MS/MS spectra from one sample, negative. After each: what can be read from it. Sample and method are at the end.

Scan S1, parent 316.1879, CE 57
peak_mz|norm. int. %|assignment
73.0395|10|C2H5N2O-
84.0167|4|
84.9921|4|C3HO3-
116.0710|46|C5H10NO2-
130.0862|13|C6H12NO2-
185.1656|39|C10H21N2O-
199.1088|6|C9H15N2O3-
242.1866|10|C12H24N3O2- loss of C2H2O3
286.1774|8|C13H24N3O4- loss of CH2O
316.1882|100|C14H26N3O5- (precursor)
Best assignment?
C14H26N3O5-; most likely C14H27N3O5 as [M-H]-. No structure assigned. Likely class: Carboxylic acids and derivatives. Retention time: 2.4 min.
Chance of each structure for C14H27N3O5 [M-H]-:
- Ser-Ile-Val, CCC(C)C(NC(=O)C(N)CO)C(=O)NC(C(=O)O)C(C)C: 0.17
- Ser-Leu-Val, CC(C)CC(NC(=O)C(N)CO)C(=O)NC(C(=O)O)C(C)C: 0.16
- something else: 0.67

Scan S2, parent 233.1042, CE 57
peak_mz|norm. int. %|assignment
67.0292|15|C3H3N2-
81.0449|5|C4H5N2-
97.0400|7|C4H5N2O-
125.0349|19|C5H5N2O2-
151.0503|4|C7H7N2O2- loss of C4H6N2
153.0662|51|C7H9N2O2- loss of C4H4N2
165.0661|8|C8H9N2O2- loss of C3H4N2
167.0453|6|
190.0984|6|C10H12N3O- loss of HNCO
233.1043|100|C11H13N4O2- (precursor)
Annotation?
Formula C11H14N4O2, ion [M-H]-. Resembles Cyclo(his-pro) (O=C1NC(Cc2cnc[nH]2)C(=O)N2CCCC12) but not peak for peak; possibly an isomer. Retention time: 2.2 min.

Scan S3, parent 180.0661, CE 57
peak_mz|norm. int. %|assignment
106.0417|7|
107.0494|47|C7H7O- loss of C2H3NO2
119.0495|100|C8H7O- loss of CH3NO2
134.0606|5|C8H8NO- loss of CH2O2
136.0761|93|C8H10NO- loss of CO2
180.0662|91|C9H10NO3- (precursor)
Identity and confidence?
C9H10NO3-; most likely C9H11NO3 as [M-H]-. No structure assigned. Retention time: 2.4 min.

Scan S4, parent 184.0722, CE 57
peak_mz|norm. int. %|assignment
58.0288|16|C2H4NO-
83.0240|12|C3H3N2O-
84.0082|12|C3H2NO2-
97.0396|12|C4H5N2O- loss of C3H5NO2
99.0192|25|C3H3N2O2- loss of C4H7NO
111.0190|15|C4H3N2O2- loss of C3H7NO
113.0348|100|C4H5N2O2- loss of C3H5NO
125.0349|100|C5H5N2O2- loss of C2H5NO
141.0654|7|C6H9N2O2- loss of HNCO
184.0722|51|C7H10N3O3- (precursor)
What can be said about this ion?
Ion formula C7H10N3O3-; adduct and structure open. Likely class: Carboxylic acids and derivatives. Retention time: 2.1 min.

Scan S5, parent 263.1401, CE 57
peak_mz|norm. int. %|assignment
91.0544|3|C7H7-
115.0868|38|C5H11N2O-
147.0446|10|C9H7O2-
164.0708|6|C9H10NO2- loss of C5H9NO
219.1507|2|C13H19N2O- loss of CO2
263.1403|100|C14H19N2O3- (precursor)
What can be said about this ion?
Valylphenylalanine, C14H20N2O3, [M-H]-, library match (level 2). SMILES CC(C)C(N)C(=O)NC(Cc1ccccc1)C(=O)O. Class: Carboxylic acids and derivatives. Retention time: 2.2 min.

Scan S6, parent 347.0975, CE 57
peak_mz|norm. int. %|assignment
68.9947|100|CH2NaO2-
79.9503|24|
84.0178|24|
92.9070|21|
112.9844|68|C2H2NaO4-
What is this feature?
Ion formula C13H16N4NaO6-; adduct and structure open. This ion alone may not settle the call. Retention time: 2.2 min.

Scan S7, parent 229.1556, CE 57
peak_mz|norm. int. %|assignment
116.0709|22|C5H10NO2-
129.1027|1|C6H13N2O-
130.0867|1|C6H12NO2- loss of C5H9NO
185.1654|16|C10H21N2O- loss of CO2
229.1556|100|C11H21N2O3- (precursor)
Which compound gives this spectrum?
C11H21N2O3-; most likely C11H22N2O3 as [M-H]-. No structure assigned. Likely class: Carboxylic acids and derivatives. Retention time: 2.2 min.
Chance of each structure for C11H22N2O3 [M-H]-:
- Leucylvaline, CC(C)CC(N)C(=O)NC(C(=O)O)C(C)C: 0.27
- H-Ile-Val-OH, CCC(C)C(N)C(=O)NC(C(=O)O)C(C)C: 0.12
- something else: 0.61

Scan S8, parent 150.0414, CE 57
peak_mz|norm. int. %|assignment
66.0088|31|
107.0356|7|C4H3N4- loss of HNCO
108.0195|7|C4H2N3O- loss of CH2N2
126.0300|21|
133.0148|100|
150.0413|55|C5H4N5O- (precursor)
Identity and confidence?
Neutral formula C5H5N5O ([M-H]-); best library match guanine, SMILES c12nc[nH]c1[nH]c(=N)nc2O. (Imidazopyrimidines). Retention time: 2.2 min.

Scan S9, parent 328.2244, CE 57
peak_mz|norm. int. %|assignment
115.0867|9|C5H11N2O-
116.0710|31|C5H10NO2-
130.0864|35|C6H12NO2-
185.1660|12|C10H21N2O-
259.8060|7|
284.2333|9|C15H30N3O2- loss of CO2
328.2244|100|C16H30N3O4- (precursor)
What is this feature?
C16H30N3O4-; most likely C16H31N3O4 as [M-H]-. No structure assigned. Retention time: 2.1 min.
Chance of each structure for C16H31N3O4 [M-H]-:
- Val-Ile-Val, CCC(C)C(NC(=O)C(N)C(C)C)C(=O)NC(C(=O)O)C(C)C: 0.04
- Val-Val-Ile, CCC(C)C(NC(=O)C(NC(=O)C(N)C(C)C)C(C)C)C(=O)O: 0.03
- Val-Leu-Val, CC(C)CC(NC(=O)C(N)C(C)C)C(=O)NC(C(=O)O)C(C)C: 0.03
- something else: 0.90

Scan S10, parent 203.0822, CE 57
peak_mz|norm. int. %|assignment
72.0082|16|C2H2NO2-
74.0239|25|C2H4NO2- glycinate
116.0498|96|C8H6N- loss of C3H5NO2
142.0655|25|C10H8N- loss of CH3NO2
159.0924|19|C10H11N2- loss of CO2
203.0824|100|C11H11N2O2- (precursor)
What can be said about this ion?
C11H12N2O2, seen as [M-H]-. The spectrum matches Tryptophan, c1ccc2[nH]cc(CC(N)C(=O)O)c2c1 (MSI level 2). Retention time: 2.3 min.

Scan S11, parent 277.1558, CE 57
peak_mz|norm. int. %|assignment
78.8782|2|
79.9563|3|
129.1026|34|C6H13N2O-
147.0446|8|C9H7O2-
147.9771|2|
164.0712|11|C9H10NO2-
233.1660|3|C14H21N2O- loss of CO2
277.1559|100|C15H21N2O3- (precursor)
Which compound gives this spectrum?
Ion formula C15H21N2O3-; adduct and structure open. Likely class: Carboxylic acids and derivatives. Retention time: 2.1 min.

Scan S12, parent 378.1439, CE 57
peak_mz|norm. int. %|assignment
74.0238|27|C2H4NO2-
127.0507|16|C5H7N2O2-
141.0655|13|C6H9N2O2-
180.1023|20|C10H14NO2-
298.1411|36|
342.1665|100|C15H24N3O6- loss of HCl
Identity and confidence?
C15H25ClN3O6-; most likely C15H25N3O6 as [M+Cl]-. No structure assigned. This ion alone may not settle the call. Retention time: 2.2 min.

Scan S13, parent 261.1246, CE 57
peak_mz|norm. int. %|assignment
62.0028|5|C4N-
91.0538|6|C7H7-
96.1280|5|
113.0715|34|C5H9N2O-
114.0550|7|C5H8NO2-
139.0701|5|
147.0433|8|C9H7O2-
261.1248|100|C14H17N2O3- (precursor)
Which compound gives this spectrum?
Ion formula C14H17N2O3-; adduct and structure open. Likely class: Carboxylic acids and derivatives. Retention time: 2.3 min.

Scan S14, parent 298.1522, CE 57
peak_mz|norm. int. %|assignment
129.9622|17|
130.0868|53|C6H12NO2-
184.0722|14|C7H10N3O3-
210.1247|66|C10H16N3O2- loss of C2H4N2O2
214.0489|19|
252.1466|100|C11H18N5O2- loss of CH2O2
Which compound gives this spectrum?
Ion formula C12H20N5O4-; adduct and structure open. Likely class: Carboxylic acids and derivatives. This ion alone may not settle the call. Retention time: 2.3 min.

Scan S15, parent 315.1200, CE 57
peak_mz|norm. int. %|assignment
87.0078|12|C3H3O3-
102.0552|22|C4H8NO2-
128.0345|46|C5H6NO3-
140.0587|8|
142.0869|12|C7H12NO2-
146.0451|14|C5H8NO4-
168.0661|36|C8H10NO3-
186.0768|11|C8H12NO4-
271.1310|14|
315.1201|100|C13H19N2O7- (precursor)
Which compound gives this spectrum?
Ion formula C13H19N2O7-; adduct and structure open. Likely class: Carboxylic acids and derivatives. Retention time: 2.1 min.

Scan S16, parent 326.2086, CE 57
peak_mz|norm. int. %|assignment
114.0552|100|C5H8NO2-
181.1348|7|C10H17N2O-
183.1496|8|C10H19N2O-
211.1444|13|C11H19N2O2-
282.2182|7|C15H28N3O2- loss of CO2
326.2083|38|C16H28N3O4- (precursor)
Best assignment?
C16H28N3O4-; most likely C16H29N3O4 as [M-H]-. No structure assigned. Likely class: Carboxylic acids and derivatives. Retention time: 2.3 min.

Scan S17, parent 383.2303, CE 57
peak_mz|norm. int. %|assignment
98.0605|2|C5H8NO-
116.0709|6|C5H10NO2-
129.1028|8|C6H13N2O-
139.0864|3|C7H11N2O-
141.1026|3|C7H13N2O-
169.0979|6|C8H13N2O2-
169.1337|13|C9H17N2O-
213.1241|22|C10H17N2O3-
375.1877|2|
383.2303|100|C18H31N4O5- (precursor)
What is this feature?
Ion formula C18H31N4O5-; adduct and structure open. Retention time: 2.3 min.

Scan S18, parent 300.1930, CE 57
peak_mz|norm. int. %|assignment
74.0239|7|C2H4NO2-
88.0395|43|C3H6NO2-
115.0871|6|C5H11N2O-
116.0710|6|C5H10NO2-
130.0867|15|C6H12NO2-
143.1183|12|C7H15N2O-
157.1337|8|C8H17N2O-
211.1444|4|C11H19N2O2- loss of C3H7NO2
256.2026|7|C13H26N3O2- loss of CO2
300.1930|100|C14H26N3O4- (precursor)
Annotation?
C14H26N3O4-; most likely C14H27N3O4 as [M-H]-. No structure assigned. Retention time: 2.4 min.
Chance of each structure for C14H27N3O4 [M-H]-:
- Leu-Val-Ala, CC(C)CC(N)C(=O)NC(C(=O)NC(C)C(=O)O)C(C)C: 0.09
- Ile-Val-Ala, CCC(C)C(N)C(=O)NC(C(=O)NC(C)C(=O)O)C(C)C: 0.03
- something else: 0.88

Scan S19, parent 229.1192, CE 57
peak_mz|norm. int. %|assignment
74.0238|45|C2H4NO2-
92.0495|39|C6H6N-
100.0396|75|C4H6NO2-
116.0497|100|C8H6N-
116.0708|39|C5H10NO2-
130.0868|36|C6H12NO2- loss of C4H5NO2
142.0656|62|
185.1080|59|
185.1654|69|
229.1193|70|C10H17N2O4- (precursor)
What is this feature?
C10H17N2O4-; most likely C10H18N2O4 as [M-H]-. No structure assigned. Likely class: Carboxylic acids and derivatives. Retention time: 2.2 min.

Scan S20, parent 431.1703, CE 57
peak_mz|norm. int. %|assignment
54.0719|16|
92.0249|18|C4H2N3-
112.1005|18|
167.0448|23|C7H7N2O3-
199.9221|20|
227.1409|32|
292.2609|18|
395.1931|100|C18H27N4O6- loss of HCl
Annotation?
C18H28ClN4O6-; most likely C18H28N4O6 as [M+Cl]-. No structure assigned. This ion alone may not settle the call. Retention time: 2.2 min.

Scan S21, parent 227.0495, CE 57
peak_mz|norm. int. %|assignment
58.9952|100|C2H3S-
95.0241|5|C4H3N2O-
111.0555|38|C5H7N2O-
149.0714|32|C8H9N2O- loss of CH2O2S
183.0595|17|C8H11N2OS- loss of CO2
183.1132|5|
227.0492|11|C9H11N2O3S- (precursor)
Best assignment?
C9H11N2O3S-; most likely C9H12N2O3S as [M-H]-. No structure assigned. Retention time: 2.3 min.

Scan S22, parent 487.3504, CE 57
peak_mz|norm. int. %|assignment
53.9657|20|
124.8389|21|
239.0664|20|C10H11N2O5-
243.1697|100|C12H23N2O3-
277.0801|23|
385.2412|20|C18H33N4O5-
Annotation?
Ion formula C24H47N4O6-; adduct and structure open. Likely class: Carboxylic acids and derivatives. This ion alone may not settle the call. Retention time: 2.0 min.

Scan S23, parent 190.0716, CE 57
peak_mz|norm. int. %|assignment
55.0180|19|C3H3O-
68.0496|7|C4H6N-
71.0128|8|C3H3O2-
72.0082|100|C2H2NO2-
87.0443|8|C4H7O2-
100.0396|18|C4H6NO2- loss of C3H6O3
114.0552|40|C5H8NO2- loss of C2H4O3
128.0345|39|C5H6NO3- loss of C2H6O2
158.0450|15|C6H8NO4- loss of CH4O
190.0717|16|C7H12NO5- (precursor)
Which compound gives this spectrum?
C7H12NO5-; most likely C7H13NO5 as [M-H]-. No structure assigned. Likely class: Carboxylic acids and derivatives. Retention time: 2.2 min.
Chance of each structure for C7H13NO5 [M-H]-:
- COC(=O)C(C)NC(CO)C(=O)O (in silico): 0.07
- COC(=O)C(CO)NC(C)C(=O)O (in silico): 0.03
- something else: 0.90

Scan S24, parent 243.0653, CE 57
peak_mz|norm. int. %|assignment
67.0291|13|C3H3N2-
68.9516|10|
82.0288|24|C4H4NO-
100.0397|17|C4H6NO2-
127.0503|45|C5H7N2O2-
128.0347|16|
181.0987|12|
199.1084|24|
207.0884|100|C9H11N4O2- loss of HCl
Identity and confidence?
C9H12ClN4O2-; most likely C9H12N4O2 as [M+Cl]-. No structure assigned. This ion alone may not settle the call. Retention time: 2.3 min.

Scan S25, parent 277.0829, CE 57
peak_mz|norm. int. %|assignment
70.0289|16|C3H4NO-
98.0237|5|C4H4NO2-
119.0494|22|C8H7O-
127.0503|13|C5H7N2O2-
144.0447|3|C9H6NO-
162.0555|30|C9H8NO2-
171.0408|5|C6H7N2O4-
233.0930|21|C12H13N2O3- loss of CO2
247.0762|4|
277.0831|100|C13H13N2O5- (precursor)
Best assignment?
C13H13N2O5-; most likely C13H14N2O5 as [M-H]-. No structure assigned. Likely class: Carboxylic acids and derivatives. Retention time: 2.2 min.
Chance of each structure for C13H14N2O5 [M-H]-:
- O=C(O)CC1NC(=O)C(Cc2ccc(O)cc2)NC1=O (in silico): 0.18
- something else: 0.82

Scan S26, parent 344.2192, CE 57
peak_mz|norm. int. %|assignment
68.9948|10|
74.0238|25|C2H4NO2-
129.1025|27|C6H13N2O-
130.0865|23|C6H12NO2-
143.1184|29|C7H15N2O-
225.1857|12|C14H25O2-
300.1936|100|C14H26N3O4- loss of C2H4O
324.1937|10|
341.8772|10|
344.2185|31|C16H30N3O5- (precursor)
What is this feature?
C16H30N3O5-; most likely C16H31N3O5 as [M-H]-. No structure assigned. Retention time: 2.4 min.
Chance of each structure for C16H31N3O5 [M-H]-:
- Ile-Ile-Thr, CCC(C)C(N)C(=O)NC(C(=O)NC(C(=O)O)C(C)O)C(C)CC: 0.08
- Ile-Leu-Thr, CCC(C)C(N)C(=O)NC(CC(C)C)C(=O)NC(C(=O)O)C(C)O: 0.05
- Leu-Leu-Thr, CC(C)CC(N)C(=O)NC(CC(C)C)C(=O)NC(C(=O)O)C(C)O: 0.05
- Leu-Ile-Thr, CCC(C)C(NC(=O)C(N)CC(C)C)C(=O)NC(C(=O)O)C(C)O: 0.05
- something else: 0.77

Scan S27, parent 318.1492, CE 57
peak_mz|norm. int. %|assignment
74.0238|51|C2H4NO2-
88.0396|4|C3H6NO2-
143.1179|11|C7H15N2O-
150.0414|9|
169.0969|3|C8H13N2O2-
243.1168|10|C11H19N2O2S- loss of C2H5NO2
274.1606|6|
276.8370|3|
282.0847|11|
318.1494|100|C13H24N3O4S- (precursor)
Annotation?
C13H24N3O4S-; most likely C13H25N3O4S as [M-H]-. No structure assigned. Likely class: Carboxylic acids and derivatives. Retention time: 2.4 min.
Chance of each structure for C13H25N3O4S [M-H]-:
- Met-Ile-Gly, CCC(C)C(NC(=O)C(N)CCSC)C(=O)NCC(=O)O: 0.17
- Met-Leu-Gly, CSCCC(N)C(=O)NC(CC(C)C)C(=O)NCC(=O)O: 0.16
- something else: 0.67

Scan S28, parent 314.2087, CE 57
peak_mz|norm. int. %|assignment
85.9943|5|
88.0395|24|C3H6NO2-
130.0865|40|C6H12NO2-
140.1171|5|C7H14N3-
157.1331|5|C8H17N2O-
199.1830|6|
268.1781|17|
270.2164|8|C14H28N3O2- loss of CO2
314.2088|100|C15H28N3O4- (precursor)
What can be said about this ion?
C15H28N3O4-; most likely C15H29N3O4 as [M-H]-. No structure assigned. Retention time: 2.1 min.
Chance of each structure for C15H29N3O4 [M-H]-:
- Ala-Ile-Ile, CCC(C)C(NC(=O)C(NC(=O)C(C)N)C(C)CC)C(=O)O: 0.07
- Ala-Leu-Leu, CC(C)CC(NC(=O)C(CC(C)C)NC(=O)C(C)N)C(=O)O: 0.06
- Ala-Leu-Ile, CCC(C)C(NC(=O)C(CC(C)C)NC(=O)C(C)N)C(=O)O: 0.05
- Ala-Ile-Leu, CCC(C)C(NC(=O)C(C)N)C(=O)NC(CC(C)C)C(=O)O: 0.05
- something else: 0.77

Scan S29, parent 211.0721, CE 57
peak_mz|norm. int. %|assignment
70.0287|4|C3H4NO-
80.9644|13|
149.0717|5|C8H9N2O- loss of CH2O3
154.9472|4|
167.0600|4|
167.0820|88|C8H11N2O2- loss of CO2
211.0720|100|C9H11N2O4- (precursor)
Annotation?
C9H11N2O4-; most likely C9H12N2O4 as [M-H]-. No structure assigned. Retention time: 2.3 min.

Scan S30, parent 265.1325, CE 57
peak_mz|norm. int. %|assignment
116.0709|5|C5H10NO2-
130.0865|10|C6H12NO2-
185.1652|15|C10H21N2O- loss of CHClO2
229.1555|100|C11H21N2O3- loss of HCl
What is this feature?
C11H22ClN2O3-; most likely C11H22N2O3 as [M+Cl]-. No structure assigned. Likely class: Carboxylic acids and derivatives. Retention time: 2.2 min.
Chance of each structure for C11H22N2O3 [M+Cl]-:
- Valylleucine, CC(C)CC(NC(=O)C(N)C(C)C)C(=O)O: 0.27
- ValylIsoleucine, CCC(C)C(NC(=O)C(N)C(C)C)C(=O)O: 0.14
- Leucylvaline, CC(C)CC(N)C(=O)NC(C(=O)O)C(C)C: 0.04
- something else: 0.55

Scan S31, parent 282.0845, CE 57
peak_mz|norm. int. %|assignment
66.0088|8|
107.0355|6|
108.0194|7|C4H2N3O-
126.0301|11|C4H4N3O2-
133.0148|30|
150.0414|100|C5H4N5O-
282.0845|50|C10H12N5O5- (precursor)
What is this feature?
[M-H]-, C10H13N5O5, Nc1nc(=O)c2ncn(C3OC(CO)C(O)C3O)c2[nH]1, Guanosine [level 2]. Compound class: Nucleosides, nucleotides, and analogues > Purine nucleosides. Retention time: 2.4 min.

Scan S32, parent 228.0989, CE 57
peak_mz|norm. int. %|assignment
58.0289|9|C2H4NO-
113.0348|47|C4H5N2O2-
125.0351|51|C5H5N2O2-
125.0439|9|
184.0724|100|C7H10N3O3- loss of C2H4O
What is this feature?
C9H14N3O4-; most likely C9H15N3O4 as [M-H]-. No structure assigned. Retention time: 2.1 min.
Chance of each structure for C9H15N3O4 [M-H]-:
- 3-[5-(1-hydroxyethyl)-3,6-dioxopiperazin-2-yl]propanamide, CC(O)C1NC(=O)C(CCC(N)=O)NC1=O (in silico): 0.08
- CC1NC(=O)CNC(=O)C(C(C)O)NC1=O (in silico): 0.03
- something else: 0.89

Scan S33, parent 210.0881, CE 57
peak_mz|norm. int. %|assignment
97.0398|57|C4H5N2O-
108.9018|3|
127.8687|5|
149.0716|6|C8H9N2O- loss of CH3NO2
159.8587|3|
166.0984|19|C8H12N3O- loss of CO2
210.0880|100|C9H12N3O3- (precursor)
Identity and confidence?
Ion formula C9H12N3O3-; adduct and structure open. Retention time: 2.2 min.

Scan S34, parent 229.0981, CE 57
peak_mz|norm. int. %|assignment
74.0238|61|C2H4NO2-
92.0496|48|C6H6N-
100.0393|76|C4H6NO2-
116.0498|81|C8H6N-
116.0709|28|
128.1075|36|
142.0653|38|C10H8N- loss of C3H5NO2
185.1079|52|C12H13N2- loss of CO2
185.1648|34|
229.0974|100|C13H13N2O2- (precursor)
Which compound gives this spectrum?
C13H14N2O2, [M-H]-: Tetrahydroharman-3-carboxylic acid or an isomer (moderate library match). c12c([nH]c3ccccc13)C(C)NC(C(=O)O)C2. Retention time: 2.2 min.

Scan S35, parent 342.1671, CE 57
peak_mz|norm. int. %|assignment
74.0238|34|C2H4NO2-
82.0289|10|C4H4NO-
127.0504|25|C5H7N2O2-
141.0663|16|C6H9N2O2-
180.1025|14|C10H14NO2-
223.1084|20|C11H15N2O3-
241.1188|7|C11H17N2O4-
254.1522|8|
298.1410|100|C13H20N3O5- loss of C2H4O
342.1674|53|C15H24N3O6- (precursor)
Which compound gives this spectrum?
C15H24N3O6-; most likely C15H25N3O6 as [M-H]-. No structure assigned. Retention time: 2.2 min.
Chance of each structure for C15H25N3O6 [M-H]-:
- CC(C)CC(NC(=O)C1CCC(=O)N1)C(=O)NC(C(=O)O)C(C)O (in silico): 0.06
- CCC(C)C(NC(=O)C1CCC(=O)N1)C(=O)NC(C(=O)O)C(C)O (in silico): 0.05
- something else: 0.89

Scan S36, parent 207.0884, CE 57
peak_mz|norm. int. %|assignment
67.0292|27|C3H3N2-
93.0450|11|C5H5N2-
98.0240|7|C4H4NO2-
113.0347|8|C4H5N2O2- loss of C5H6N2
127.0505|100|C5H7N2O2- loss of C4H4N2
139.0504|10|C6H7N2O2- loss of C3H4N2
164.0828|8|C8H10N3O- loss of HNCO
207.0884|74|C9H11N4O2- (precursor)
Which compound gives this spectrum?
C9H11N4O2-; most likely C9H12N4O2 as [M-H]-. No structure assigned. Retention time: 2.3 min.
Chance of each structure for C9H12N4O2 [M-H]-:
- 3-(1H-imidazol-5-ylmethyl)-6-methylpiperazine-2,5-dione, CC1NC(=O)C(Cc2cnc[nH]2)NC1=O (in silico): 0.15
- something else: 0.85

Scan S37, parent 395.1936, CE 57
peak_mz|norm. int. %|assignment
102.9442|4|
124.0395|6|C6H6NO2-
130.0869|10|C6H12NO2-
167.0457|6|C7H7N2O3-
183.1504|7|C10H19N2O-
197.1282|6|C10H17N2O2-
227.1406|25|
357.1014|4|
395.1935|100|C18H27N4O6- (precursor)
Best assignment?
Ion formula C18H27N4O6-; adduct and structure open. Retention time: 2.2 min.

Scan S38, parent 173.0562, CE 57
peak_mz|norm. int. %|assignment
83.0240|9|C3H3N2O- loss of C3H6O3
84.0080|10|C3H2NO2- loss of C3H7NO2
99.0192|45|C3H3N2O2- loss of C3H6O2
104.9429|7|
111.0190|22|C4H3N2O2- loss of C2H6O2
113.0346|100|C4H5N2O2- loss of C2H4O2
143.0452|22|C5H7N2O3- loss of CH2O
Best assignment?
Ion formula C6H9N2O4-; adduct and structure open. Retention time: 2.1 min.

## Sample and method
Acquired on: Thermo Q Exactive HF hybrid Orbitrap
Preparation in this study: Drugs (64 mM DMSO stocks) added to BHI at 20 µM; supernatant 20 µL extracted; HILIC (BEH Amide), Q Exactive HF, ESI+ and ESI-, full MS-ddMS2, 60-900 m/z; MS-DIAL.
This injection: run type: medium control; medium: Brain Heart Infusion; material: bacterial growth medium; dose: 20 µM; chromatography: HILIC; ACQUITY UPLC BEH Amide (150 x 2.1mm,1.7um)
Project: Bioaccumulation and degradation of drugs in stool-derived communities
